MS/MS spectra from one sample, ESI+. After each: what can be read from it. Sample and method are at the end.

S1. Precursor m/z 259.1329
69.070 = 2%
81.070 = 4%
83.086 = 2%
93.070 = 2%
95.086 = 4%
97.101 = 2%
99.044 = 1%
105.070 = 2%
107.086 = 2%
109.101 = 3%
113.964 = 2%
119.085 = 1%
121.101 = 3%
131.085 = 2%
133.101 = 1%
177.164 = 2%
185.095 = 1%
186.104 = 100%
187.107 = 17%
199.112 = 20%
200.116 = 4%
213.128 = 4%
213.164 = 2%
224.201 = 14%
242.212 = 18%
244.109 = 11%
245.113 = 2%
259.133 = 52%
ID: Tentative composition C16H19O3+. Estimated probability 0.78. It comes off at 181 s.
Peak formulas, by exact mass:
- 259.133 C16H19O3+ precursor
- 244.109 C15H16O3+•
- 199.112 C14H15O+ (C2H4O2 lost)
- 186.104 C13H14O+•
- 81.070 C6H9+ (C10H10O3 lost)

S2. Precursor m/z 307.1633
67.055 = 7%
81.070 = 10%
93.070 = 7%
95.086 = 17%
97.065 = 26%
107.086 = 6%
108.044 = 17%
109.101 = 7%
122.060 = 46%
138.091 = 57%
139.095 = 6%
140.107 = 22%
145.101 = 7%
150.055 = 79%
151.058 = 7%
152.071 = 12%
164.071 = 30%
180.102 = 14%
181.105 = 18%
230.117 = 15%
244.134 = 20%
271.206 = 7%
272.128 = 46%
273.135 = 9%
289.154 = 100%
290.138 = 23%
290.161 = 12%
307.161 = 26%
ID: Composition C16H23N2O4+; not identified further. Estimated probability 0.98. It comes off at 181 s.
Peak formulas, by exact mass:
- 290.161 C16H22N2O3+•
- 290.138 C16H20NO4+ (NH3 lost)
- 289.154 C16H21N2O3+ (H2O lost)
- 272.128 C16H18NO3+ (H2O + NH3 lost)
- 244.134 C15H18NO2+ (CH5NO2 lost)
- 230.117 C14H16NO2+ (C2H7NO2 lost)
- 180.102 C10H14NO2+ (C6H9NO2 lost)
- 164.071 C9H10NO2+ (C7H13NO2 lost)
- 152.071 C8H10NO2+ (C8H13NO2 lost)
- 150.055 C8H8NO2+ (C8H15NO2 lost)
- 145.101 C11H13+ (C5H10N2O4 lost)
- 140.107 C8H14NO+ (C8H9NO3 lost)
- 138.091 C8H12NO+ (C8H11NO3 lost)
- 122.060 C7H8NO+ (C9H15NO3 lost)
- 109.101 C8H13+ (C8H10N2O4 lost)
- 108.044 C6H6NO+ (C10H17NO3 lost)
- 107.086 C8H11+
- 97.065 C6H9O+
- 95.086 C7H11+
- 93.070 C7H9+
- 81.070 C6H9+
- 67.055 C5H7+

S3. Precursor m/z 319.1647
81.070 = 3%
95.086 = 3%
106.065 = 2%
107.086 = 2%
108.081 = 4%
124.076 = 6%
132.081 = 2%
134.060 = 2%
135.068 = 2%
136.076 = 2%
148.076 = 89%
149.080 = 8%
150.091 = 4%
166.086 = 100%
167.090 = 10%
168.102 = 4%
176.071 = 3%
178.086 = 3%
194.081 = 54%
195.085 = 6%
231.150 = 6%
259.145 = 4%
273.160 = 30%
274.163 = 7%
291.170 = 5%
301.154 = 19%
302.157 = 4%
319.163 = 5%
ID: Ion C17H23N2O4+, likely [M+H]+ of C17H22N2O4; structure open. Estimated probability 0.96. It comes off at 182 s.
Peak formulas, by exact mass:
- 319.163 C17H23N2O4+ precursor
- 301.154 C17H21N2O3+ (H2O lost)
- 291.170 C16H23N2O3+ (CO lost)
- 273.160 C16H21N2O2+ (CH2O2 lost)
- 231.150 C14H19N2O+ (C3H4O3 lost)
- 194.081 C10H12NO3+ (C7H11NO lost)
- 168.102 C9H14NO2+ (C8H9NO2 lost)
- 166.086 C9H12NO2+ (C8H11NO2 lost)
- 150.091 C9H12NO+ (C8H11NO3 lost)
- 148.076 C9H10NO+ (C8H13NO3 lost)
- 124.076 C7H10NO+ (C10H13NO3 lost)

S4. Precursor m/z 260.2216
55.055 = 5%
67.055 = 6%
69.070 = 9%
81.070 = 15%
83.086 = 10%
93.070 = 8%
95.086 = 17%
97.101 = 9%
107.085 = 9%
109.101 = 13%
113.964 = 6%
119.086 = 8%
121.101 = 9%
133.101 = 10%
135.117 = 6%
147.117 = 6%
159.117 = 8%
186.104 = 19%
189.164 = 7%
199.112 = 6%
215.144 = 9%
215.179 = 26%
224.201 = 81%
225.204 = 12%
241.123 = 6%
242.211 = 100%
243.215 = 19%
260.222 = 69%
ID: Ion C14H30NO3+, likely [M+H]+ of C14H29NO3; structure open. Likely class: Fatty Acyls. Estimated probability 0.97. It comes off at 183 s.
Peak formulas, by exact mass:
- 260.222 C14H30NO3+ precursor
- 242.211 C14H28NO2+ (H2O lost)
- 224.201 C14H26NO+ (2 H2O lost)
- 189.164 C14H21+ (H9NO3 lost)
- 147.117 C11H15+ (C3H15NO3 lost)
- 135.117 C10H15+ (C4H15NO3 lost)
- 133.101 C10H13+ (C4H17NO3 lost)
- 119.086 C9H11+ (C5H19NO3 lost)
- 109.101 C8H13+ (C6H17NO3 lost)
- 107.085 C8H11+ (C6H19NO3 lost)
- 97.101 C7H13+ (C7H17NO3 lost)
- 95.086 C7H11+ (C7H19NO3 lost)
- 93.070 C7H9+ (C7H21NO3 lost)
- 83.086 C6H11+ (C8H19NO3 lost)
- 81.070 C6H9+ (C8H21NO3 lost)
- 69.070 C5H9+ (C9H21NO3 lost)
- 67.055 C5H7+ (C9H23NO3 lost)
- 55.055 C4H7+

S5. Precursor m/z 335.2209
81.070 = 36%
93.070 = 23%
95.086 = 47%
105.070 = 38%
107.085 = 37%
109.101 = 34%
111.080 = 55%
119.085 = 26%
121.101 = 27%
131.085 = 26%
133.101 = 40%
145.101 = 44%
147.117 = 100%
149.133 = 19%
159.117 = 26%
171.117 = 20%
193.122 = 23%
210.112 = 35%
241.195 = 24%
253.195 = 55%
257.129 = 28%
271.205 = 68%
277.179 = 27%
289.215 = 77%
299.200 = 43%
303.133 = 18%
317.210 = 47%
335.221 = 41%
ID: Composition C20H31O4+; not identified further. Estimated probability 1.00. It comes off at 184 s.
Peak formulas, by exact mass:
- 335.221 C20H31O4+ precursor
- 317.210 C20H29O3+ (H2O lost)
- 299.200 C20H27O2+ (2 H2O lost)
- 289.215 C19H29O2+ (CH2O2 lost)
- 277.179 C17H25O3+ (C3H6O lost)
- 271.205 C19H27O+ (CH2O2 + H2O lost)
- 253.195 C19H25+ (CH6O4 lost)
- 241.195 C18H25+ (C2H6O4 lost)
- 193.122 C12H17O2+ (C8H14O2 lost)
- 171.117 C13H15+ (C7H16O4 lost)
- 159.117 C12H15+ (C8H16O4 lost)
- 149.133 C11H17+ (C9H14O4 lost)
- 147.117 C11H15+ (C9H16O4 lost)
- 145.101 C11H13+ (C9H18O4 lost)
- 133.101 C10H13+
- 131.085 C10H11+
- 119.085 C9H11+
- 111.080 C7H11O+
- 109.101 C8H13+
- 107.085 C8H11+
- 105.070 C8H9+
- 95.086 C7H11+
- 93.070 C7H9+
- 81.070 C6H9+

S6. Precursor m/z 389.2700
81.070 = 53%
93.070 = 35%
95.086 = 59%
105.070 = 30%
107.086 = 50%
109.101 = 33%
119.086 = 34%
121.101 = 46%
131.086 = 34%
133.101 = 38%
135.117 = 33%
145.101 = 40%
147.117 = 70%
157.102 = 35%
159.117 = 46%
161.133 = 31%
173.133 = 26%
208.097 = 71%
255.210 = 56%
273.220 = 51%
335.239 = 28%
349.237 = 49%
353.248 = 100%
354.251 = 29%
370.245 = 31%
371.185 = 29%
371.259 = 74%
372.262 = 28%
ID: Composition C24H37O4+; not identified further. Estimated probability 0.98. It comes off at 185 s.
Peak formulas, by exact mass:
- 371.259 C24H35O3+ (H2O lost)
- 353.248 C24H33O2+ (2 H2O lost)
- 349.237 C21H33O4+ (C3H4 lost)
- 335.239 C24H31O+ (3 H2O lost)
- 273.220 C19H29O+ (C5H8O3 lost)
- 255.210 C19H27+ (C5H10O4 lost)
- 173.133 C13H17+
- 161.133 C12H17+
- 159.117 C12H15+
- 157.102 C12H13+
- 147.117 C11H15+
- 145.101 C11H13+
- 135.117 C10H15+
- 133.101 C10H13+
- 131.086 C10H11+
- 119.086 C9H11+
- 109.101 C8H13+
- 107.086 C8H11+
- 105.070 C8H9+
- 95.086 C7H11+
- 93.070 C7H9+
- 81.070 C6H9+

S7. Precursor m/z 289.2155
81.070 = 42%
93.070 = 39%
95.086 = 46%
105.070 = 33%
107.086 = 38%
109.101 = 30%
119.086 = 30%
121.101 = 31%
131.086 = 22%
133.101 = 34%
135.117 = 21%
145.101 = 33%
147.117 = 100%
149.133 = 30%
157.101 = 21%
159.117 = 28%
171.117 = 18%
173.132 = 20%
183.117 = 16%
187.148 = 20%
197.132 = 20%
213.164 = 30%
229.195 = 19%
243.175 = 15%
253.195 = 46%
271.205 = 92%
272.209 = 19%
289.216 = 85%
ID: Composition C19H29O2+; not identified further. Estimated probability 1.00. It comes off at 185 s.
Peak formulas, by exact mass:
- 289.216 C19H29O2+ precursor
- 271.205 C19H27O+ (H2O lost)
- 253.195 C19H25+ (2 H2O lost)
- 243.175 C17H23O+ (C2H6O lost)
- 229.195 C17H25+ (C2H4O2 lost)
- 213.164 C16H21+ (C3H8O2 lost)
- 187.148 C14H19+ (C5H10O2 lost)
- 173.132 C13H17+ (C6H12O2 lost)
- 171.117 C13H15+ (C6H14O2 lost)
- 159.117 C12H15+ (C7H14O2 lost)
- 157.101 C12H13+ (C7H16O2 lost)
- 149.133 C11H17+ (C8H12O2 lost)
- 147.117 C11H15+ (C8H14O2 lost)
- 145.101 C11H13+ (C8H16O2 lost)
- 135.117 C10H15+ (C9H14O2 lost)
- 133.101 C10H13+ (C9H16O2 lost)
- 131.086 C10H11+ (C9H18O2 lost)
- 119.086 C9H11+ (C10H18O2 lost)
- 109.101 C8H13+ (C11H16O2 lost)
- 107.086 C8H11+ (C11H18O2 lost)
- 105.070 C8H9+ (C11H20O2 lost)
- 95.086 C7H11+ (C12H18O2 lost)
- 93.070 C7H9+ (C12H20O2 lost)
- 81.070 C6H9+

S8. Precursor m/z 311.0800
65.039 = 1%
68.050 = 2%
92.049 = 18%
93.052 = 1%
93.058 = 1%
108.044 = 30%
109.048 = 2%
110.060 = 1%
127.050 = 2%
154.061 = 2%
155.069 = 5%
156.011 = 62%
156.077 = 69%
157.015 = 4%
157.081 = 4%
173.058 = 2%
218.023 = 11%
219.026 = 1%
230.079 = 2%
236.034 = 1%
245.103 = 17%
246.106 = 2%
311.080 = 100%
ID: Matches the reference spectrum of Sulfadimethoxine. Formula C12H14N4O4S, ion [M+H]+, structure COc1cc(NS(=O)(=O)c2ccc(N)cc2)nc(OC)n1. Ambiguous: Sulfadoxine (COc1ncnc(NS(=O)(=O)c2ccc(N)cc2)c1OC) fits too. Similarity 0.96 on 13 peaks. It comes off at 188 s.
Peak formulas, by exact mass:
- 311.080 C12H15N4O4S+ precursor
- 245.103 C12H13N4O2+ (H2O2S lost)
- 218.023 C6H8N3O4S+ (C6H7N lost)
- 156.077 C6H10N3O2+ (C6H5NO2S lost)
- 156.011 C6H6NO2S+ (C6H9N3O2 lost)
- 154.061 C6H8N3O2+ (C6H7NO2S lost)
- 127.050 C5H7N2O2+ (C7H8N2O2S lost)
- 110.060 C6H8NO+
- 108.044 C6H6NO+
- 92.049 C6H6N+
- 65.039 C5H5+

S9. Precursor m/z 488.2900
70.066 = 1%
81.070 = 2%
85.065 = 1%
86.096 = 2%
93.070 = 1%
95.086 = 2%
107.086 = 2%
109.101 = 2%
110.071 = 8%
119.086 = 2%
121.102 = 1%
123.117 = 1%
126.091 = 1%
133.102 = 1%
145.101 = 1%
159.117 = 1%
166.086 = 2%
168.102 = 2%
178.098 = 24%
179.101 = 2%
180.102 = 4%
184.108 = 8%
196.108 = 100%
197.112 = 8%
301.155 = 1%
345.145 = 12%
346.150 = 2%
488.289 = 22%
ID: Unknown. It comes off at 188 s.

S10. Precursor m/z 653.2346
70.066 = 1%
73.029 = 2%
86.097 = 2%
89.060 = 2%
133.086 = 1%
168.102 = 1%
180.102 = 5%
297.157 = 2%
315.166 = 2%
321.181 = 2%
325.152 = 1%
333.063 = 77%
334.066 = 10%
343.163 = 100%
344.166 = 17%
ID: No annotation. It comes off at 189 s.

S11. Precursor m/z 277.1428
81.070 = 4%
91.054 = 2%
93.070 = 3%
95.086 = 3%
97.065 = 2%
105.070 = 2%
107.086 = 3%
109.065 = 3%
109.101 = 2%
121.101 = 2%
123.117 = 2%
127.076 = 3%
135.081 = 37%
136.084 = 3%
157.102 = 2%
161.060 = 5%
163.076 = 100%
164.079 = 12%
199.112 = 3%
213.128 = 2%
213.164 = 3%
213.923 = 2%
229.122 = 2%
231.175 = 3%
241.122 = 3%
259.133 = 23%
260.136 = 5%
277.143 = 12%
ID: Composition C16H21O4+; not identified further. Estimated probability 0.99. It comes off at 190 s.
Peak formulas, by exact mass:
- 277.143 C16H21O4+ precursor
- 259.133 C16H19O3+ (H2O lost)
- 163.076 C10H11O2+ (C6H10O2 lost)
- 161.060 C10H9O2+ (C6H12O2 lost)
- 135.081 C9H11O+ (C7H10O3 lost)

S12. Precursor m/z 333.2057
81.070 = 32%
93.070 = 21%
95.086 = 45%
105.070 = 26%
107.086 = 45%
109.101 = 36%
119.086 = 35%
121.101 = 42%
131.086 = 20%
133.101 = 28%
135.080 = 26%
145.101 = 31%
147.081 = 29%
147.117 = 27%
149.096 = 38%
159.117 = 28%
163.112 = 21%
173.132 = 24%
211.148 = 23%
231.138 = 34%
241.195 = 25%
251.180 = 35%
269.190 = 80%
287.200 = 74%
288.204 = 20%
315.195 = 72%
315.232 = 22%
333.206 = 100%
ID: Composition C20H29O4+; not identified further. Estimated probability 1.00. It comes off at 192 s.
Peak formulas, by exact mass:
- 333.206 C20H29O4+ precursor
- 315.195 C20H27O3+ (H2O lost)
- 287.200 C19H27O2+ (CH2O2 lost)
- 269.190 C19H25O+ (CH2O2 + H2O lost)
- 251.180 C19H23+ (CH6O4 lost)
- 241.195 C18H25+ (C2H4O4 lost)
- 231.138 C15H19O2+ (C5H10O2 lost)
- 211.148 C16H19+ (C4H10O4 lost)
- 173.132 C13H17+ (C7H12O4 lost)
- 163.112 C11H15O+ (C9H14O3 lost)
- 159.117 C12H15+ (C8H14O4 lost)
- 149.096 C10H13O+ (C10H16O3 lost)
- 147.117 C11H15+ (C9H14O4 lost)
- 147.081 C10H11O+ (C10H18O3 lost)
- 145.101 C11H13+ (C9H16O4 lost)
- 135.080 C9H11O+ (C11H18O3 lost)
- 133.101 C10H13+
- 131.086 C10H11+
- 119.086 C9H11+
- 109.101 C8H13+
- 107.086 C8H11+
- 105.070 C8H9+
- 95.086 C7H11+
- 93.070 C7H9+
- 81.070 C6H9+

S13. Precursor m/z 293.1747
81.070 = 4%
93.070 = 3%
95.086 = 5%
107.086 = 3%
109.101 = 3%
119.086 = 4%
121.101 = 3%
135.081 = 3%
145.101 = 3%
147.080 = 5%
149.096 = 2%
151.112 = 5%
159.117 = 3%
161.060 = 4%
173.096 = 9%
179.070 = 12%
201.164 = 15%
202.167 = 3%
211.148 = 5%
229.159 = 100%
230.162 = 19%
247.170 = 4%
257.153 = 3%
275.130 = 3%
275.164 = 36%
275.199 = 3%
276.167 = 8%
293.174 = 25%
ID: Tentative composition C17H25O4+. Estimated probability 0.80. It comes off at 193 s.
Peak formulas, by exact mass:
- 293.174 C17H25O4+ precursor
- 275.164 C17H23O3+ (H2O lost)
- 229.159 C16H21O+ (CH2O2 + H2O lost)
- 211.148 C16H19+ (CH6O4 lost)
- 201.164 C15H21+ (C2H4O4 lost)
- 179.070 C10H11O3+ (C7H14O lost)
- 173.096 C12H13O+ (C5H12O3 lost)
- 151.112 C10H15O+ (C7H10O3 lost)
- 147.080 C10H11O+ (C7H14O3 lost)
- 95.086 C7H11+ (C10H14O4 lost)
- 81.070 C6H9+

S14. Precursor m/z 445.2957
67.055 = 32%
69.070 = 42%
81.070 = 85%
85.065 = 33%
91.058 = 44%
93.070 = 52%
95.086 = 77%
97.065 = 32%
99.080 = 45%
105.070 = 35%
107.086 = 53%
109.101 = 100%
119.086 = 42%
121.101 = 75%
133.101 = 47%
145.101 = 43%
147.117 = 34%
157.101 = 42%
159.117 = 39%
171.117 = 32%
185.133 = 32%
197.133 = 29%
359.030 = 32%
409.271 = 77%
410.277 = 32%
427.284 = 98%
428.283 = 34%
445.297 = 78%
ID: Composition C27H41O5+; not identified further. Estimated probability 0.99. It comes off at 193 s.
Peak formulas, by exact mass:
- 445.297 C27H41O5+ precursor
- 427.284 C27H39O4+ (H2O lost)
- 409.271 C27H37O3+ (2 H2O lost)
- 197.133 C15H17+
- 185.133 C14H17+
- 171.117 C13H15+
- 159.117 C12H15+
- 157.101 C12H13+
- 147.117 C11H15+
- 145.101 C11H13+
- 133.101 C10H13+
- 119.086 C9H11+
- 109.101 C8H13+
- 107.086 C8H11+
- 105.070 C8H9+
- 99.080 C6H11O+
- 97.065 C6H9O+
- 95.086 C7H11+
- 93.070 C7H9+
- 85.065 C5H9O+
- 81.070 C6H9+
- 69.070 C5H9+
- 67.055 C5H7+

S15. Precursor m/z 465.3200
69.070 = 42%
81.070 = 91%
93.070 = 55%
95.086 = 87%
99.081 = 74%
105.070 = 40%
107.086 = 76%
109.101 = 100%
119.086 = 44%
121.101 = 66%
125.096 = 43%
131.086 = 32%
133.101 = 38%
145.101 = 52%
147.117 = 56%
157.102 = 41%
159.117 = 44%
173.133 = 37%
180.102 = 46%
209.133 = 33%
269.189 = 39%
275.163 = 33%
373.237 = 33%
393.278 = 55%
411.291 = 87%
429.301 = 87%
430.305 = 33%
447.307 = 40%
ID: Level 4: C27H45O6+. It comes off at 193 s.
Peak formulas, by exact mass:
- 429.301 C27H41O4+ (2 H2O lost)
- 411.291 C27H39O3+ (3 H2O lost)
- 393.278 C27H37O2+ (H8O4 lost)
- 275.163 C17H23O3+ (C10H22O3 lost)
- 209.133 C16H17+
- 173.133 C13H17+
- 159.117 C12H15+
- 157.102 C12H13+
- 147.117 C11H15+
- 145.101 C11H13+
- 133.101 C10H13+
- 131.086 C10H11+
- 125.096 C8H13O+
- 119.086 C9H11+
- 109.101 C8H13+
- 107.086 C8H11+
- 105.070 C8H9+
- 99.081 C6H11O+
- 95.086 C7H11+
- 93.070 C7H9+
- 81.070 C6H9+
- 69.070 C5H9+

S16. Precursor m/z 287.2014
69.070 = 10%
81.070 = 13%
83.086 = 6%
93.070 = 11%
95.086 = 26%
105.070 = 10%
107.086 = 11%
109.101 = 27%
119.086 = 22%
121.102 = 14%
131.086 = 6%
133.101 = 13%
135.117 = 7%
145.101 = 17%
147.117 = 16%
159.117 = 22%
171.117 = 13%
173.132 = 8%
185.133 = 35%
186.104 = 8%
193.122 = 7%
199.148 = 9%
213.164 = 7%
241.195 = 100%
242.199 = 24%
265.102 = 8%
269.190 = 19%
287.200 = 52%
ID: Composition C19H27O2+; not identified further. Estimated probability 1.00. Possibly an in-source product of S12. It comes off at 193 s.
Peak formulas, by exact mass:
- 287.200 C19H27O2+ precursor
- 269.190 C19H25O+ (H2O lost)
- 241.195 C18H25+ (CH2O2 lost)
- 213.164 C16H21+ (C3H6O2 lost)
- 199.148 C15H19+ (C4H8O2 lost)
- 193.122 C12H17O2+ (C7H10 lost)
- 185.133 C14H17+ (C5H10O2 lost)
- 173.132 C13H17+ (C6H10O2 lost)
- 171.117 C13H15+ (C6H12O2 lost)
- 159.117 C12H15+ (C7H12O2 lost)
- 147.117 C11H15+ (C8H12O2 lost)
- 145.101 C11H13+ (C8H14O2 lost)
- 135.117 C10H15+ (C9H12O2 lost)
- 133.101 C10H13+ (C9H14O2 lost)
- 131.086 C10H11+ (C9H16O2 lost)
- 119.086 C9H11+ (C10H16O2 lost)
- 109.101 C8H13+ (C11H14O2 lost)
- 107.086 C8H11+ (C11H16O2 lost)
- 105.070 C8H9+ (C11H18O2 lost)
- 95.086 C7H11+ (C12H16O2 lost)
- 93.070 C7H9+ (C12H18O2 lost)
- 83.086 C6H11+
- 81.070 C6H9+
- 69.070 C5H9+

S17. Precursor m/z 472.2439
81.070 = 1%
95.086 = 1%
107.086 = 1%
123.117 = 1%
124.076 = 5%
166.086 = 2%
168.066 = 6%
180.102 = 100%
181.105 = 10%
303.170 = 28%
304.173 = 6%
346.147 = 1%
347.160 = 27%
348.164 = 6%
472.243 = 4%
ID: No confident match or formula. It comes off at 194 s.

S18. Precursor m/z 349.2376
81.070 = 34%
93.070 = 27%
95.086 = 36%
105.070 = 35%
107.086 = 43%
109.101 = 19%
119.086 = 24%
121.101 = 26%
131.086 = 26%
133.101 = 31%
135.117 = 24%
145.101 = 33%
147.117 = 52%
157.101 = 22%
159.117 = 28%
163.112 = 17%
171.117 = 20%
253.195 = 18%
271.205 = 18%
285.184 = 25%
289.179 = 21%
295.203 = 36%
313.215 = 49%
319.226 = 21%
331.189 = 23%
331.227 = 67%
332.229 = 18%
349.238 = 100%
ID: Composition C21H33O4+; not identified further. Estimated probability 1.00. It comes off at 195 s.
Peak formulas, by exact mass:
- 349.238 C21H33O4+ precursor
- 331.227 C21H31O3+ (H2O lost)
- 319.226 C20H31O3+ (CH2O lost)
- 313.215 C21H29O2+ (2 H2O lost)
- 289.179 C18H25O3+ (C3H8O lost)
- 285.184 C19H25O2+ (C2H8O2 lost)
- 271.205 C19H27O+ (C2H6O3 lost)
- 253.195 C19H25+ (C2H8O4 lost)
- 171.117 C13H15+ (C8H18O4 lost)
- 163.112 C11H15O+ (C10H18O3 lost)
- 159.117 C12H15+ (C9H18O4 lost)
- 157.101 C12H13+ (C9H20O4 lost)
- 147.117 C11H15+
- 145.101 C11H13+
- 135.117 C10H15+
- 133.101 C10H13+
- 131.086 C10H11+
- 119.086 C9H11+
- 109.101 C8H13+
- 107.086 C8H11+
- 105.070 C8H9+
- 95.086 C7H11+
- 93.070 C7H9+
- 81.070 C6H9+

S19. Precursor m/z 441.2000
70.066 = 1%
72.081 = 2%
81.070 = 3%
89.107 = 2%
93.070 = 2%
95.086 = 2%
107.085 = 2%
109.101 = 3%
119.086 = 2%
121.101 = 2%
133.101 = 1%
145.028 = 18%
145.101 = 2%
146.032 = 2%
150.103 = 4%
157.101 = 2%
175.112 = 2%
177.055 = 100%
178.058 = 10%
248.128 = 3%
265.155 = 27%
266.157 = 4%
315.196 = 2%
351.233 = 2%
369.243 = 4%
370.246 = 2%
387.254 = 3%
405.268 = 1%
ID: C24H28N2O6, [M+H]+: Diferuloyl putrescine or an isomer (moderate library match). COc1cc(C=CC(=O)NCCCCNC(=O)C=Cc2ccc(O)c(OC)c2)ccc1O. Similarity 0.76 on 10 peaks. It comes off at 195 s.
Peak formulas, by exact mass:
- 265.155 C14H21N2O3+ (C10H8O3 lost)
- 248.128 C14H18NO3+ (C10H11NO3 lost)
- 177.055 C10H9O3+
- 145.028 C9H5O2+

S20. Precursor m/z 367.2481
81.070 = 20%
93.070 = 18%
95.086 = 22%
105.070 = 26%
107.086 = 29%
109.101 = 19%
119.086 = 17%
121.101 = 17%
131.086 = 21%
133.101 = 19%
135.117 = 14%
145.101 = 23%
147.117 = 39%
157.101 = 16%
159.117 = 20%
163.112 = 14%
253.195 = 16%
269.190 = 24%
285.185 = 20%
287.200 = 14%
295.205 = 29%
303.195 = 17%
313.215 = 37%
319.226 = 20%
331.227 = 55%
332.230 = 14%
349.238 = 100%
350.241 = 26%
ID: Ion C21H35O5+, likely [M+H]+ of C21H34O5; structure open. Estimated probability 0.97. It comes off at 196 s.
Peak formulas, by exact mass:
- 349.238 C21H33O4+ (H2O lost)
- 331.227 C21H31O3+ (2 H2O lost)
- 319.226 C20H31O3+ (CH4O2 lost)
- 313.215 C21H29O2+ (3 H2O lost)
- 303.195 C19H27O3+ (C2H8O2 lost)
- 295.205 C21H27O+ (H8O4 lost)
- 287.200 C19H27O2+ (C2H8O3 lost)
- 285.185 C19H25O2+ (C2H10O3 lost)
- 269.190 C19H25O+ (C2H10O4 lost)
- 253.195 C19H25+ (C2H10O5 lost)
- 163.112 C11H15O+
- 159.117 C12H15+
- 157.101 C12H13+
- 147.117 C11H15+
- 145.101 C11H13+
- 135.117 C10H15+
- 133.101 C10H13+
- 131.086 C10H11+
- 119.086 C9H11+
- 109.101 C8H13+
- 107.086 C8H11+
- 105.070 C8H9+
- 95.086 C7H11+
- 93.070 C7H9+
- 81.070 C6H9+
Ranked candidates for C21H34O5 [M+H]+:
- Cortolone, CC12CCC(O)CC1CCC1C2C(=O)CC2(C)C1CCC2(O)C(O)CO 36%
- CC12CC(=O)C3C(CCC4C(O)C(O)CCC43C)C1CCC2C(O)CO (in silico) 3%
- something else 61%

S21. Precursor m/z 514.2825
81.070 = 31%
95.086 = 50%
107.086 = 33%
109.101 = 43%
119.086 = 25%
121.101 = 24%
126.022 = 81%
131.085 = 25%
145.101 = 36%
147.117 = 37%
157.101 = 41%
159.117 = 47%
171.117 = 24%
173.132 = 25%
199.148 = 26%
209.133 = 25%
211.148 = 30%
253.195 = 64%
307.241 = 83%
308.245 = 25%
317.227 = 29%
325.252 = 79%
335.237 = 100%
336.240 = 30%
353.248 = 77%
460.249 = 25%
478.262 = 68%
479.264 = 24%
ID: Ion C26H44NO7S+, likely [M+H]+ of C26H43NO7S; structure open. Likely class: Steroids and steroid derivatives. Estimated probability 0.96. It comes off at 196 s.
Peak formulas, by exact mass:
- 478.262 C26H40NO5S+ (2 H2O lost)
- 353.248 C24H33O2+ (C2H11NO5S lost)
- 335.237 C24H31O+ (C2H13NO6S lost)
- 325.252 C23H33O+ (C3H11NO6S lost)
- 317.227 C24H29+ (C2H15NO7S lost)
- 307.241 C23H31+
- 253.195 C19H25+
- 211.148 C16H19+
- 209.133 C16H17+
- 199.148 C15H19+
- 173.132 C13H17+
- 171.117 C13H15+
- 159.117 C12H15+
- 157.101 C12H13+
- 147.117 C11H15+
- 145.101 C11H13+
- 131.085 C10H11+
- 126.022 C2H8NO3S+
- 119.086 C9H11+
- 109.101 C8H13+
- 107.086 C8H11+
- 95.086 C7H11+
- 81.070 C6H9+
Ranked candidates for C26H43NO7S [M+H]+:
- CC(=CCC(=O)NCCS(=O)(=O)O)C1CCC2C3C(O)C(O)C4CC(O)CCC4(C)C3CCC12C (in silico) 20%
- CC(C=CC(=O)NCCS(=O)(=O)O)C1CCC2C3C(O)CC4CC(O)CCC4(C)C3CC(O)C12C (in silico) 3%
- something else 77%

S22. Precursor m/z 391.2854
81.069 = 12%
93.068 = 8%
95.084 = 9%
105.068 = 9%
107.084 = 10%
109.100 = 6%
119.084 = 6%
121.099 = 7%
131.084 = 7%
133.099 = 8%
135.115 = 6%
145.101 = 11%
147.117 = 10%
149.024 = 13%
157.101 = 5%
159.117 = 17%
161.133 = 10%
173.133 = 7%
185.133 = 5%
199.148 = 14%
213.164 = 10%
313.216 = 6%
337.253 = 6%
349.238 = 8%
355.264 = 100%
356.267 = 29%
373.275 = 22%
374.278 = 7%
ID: Composition C24H39O4+; not identified further. Estimated probability 1.00. It comes off at 196 s.
Peak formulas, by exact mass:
- 373.275 C24H37O3+ (H2O lost)
- 355.264 C24H35O2+ (2 H2O lost)
- 349.238 C21H33O4+ (C3H6 lost)
- 337.253 C24H33O+ (3 H2O lost)
- 313.216 C21H29O2+ (C3H10O2 lost)
- 213.164 C16H21+ (C8H18O4 lost)
- 199.148 C15H19+ (C9H20O4 lost)
- 185.133 C14H17+
- 173.133 C13H17+
- 161.133 C12H17+
- 159.117 C12H15+
- 157.101 C12H13+
- 149.024 C8H5O3+
- 147.117 C11H15+
- 145.101 C11H13+

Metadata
Species: Rattus norvegicus
Acquired on: Q Exactive
Preparation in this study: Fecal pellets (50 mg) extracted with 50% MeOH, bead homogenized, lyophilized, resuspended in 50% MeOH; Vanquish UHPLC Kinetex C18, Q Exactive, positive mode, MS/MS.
Material: feces
Project: ONR RatStudy
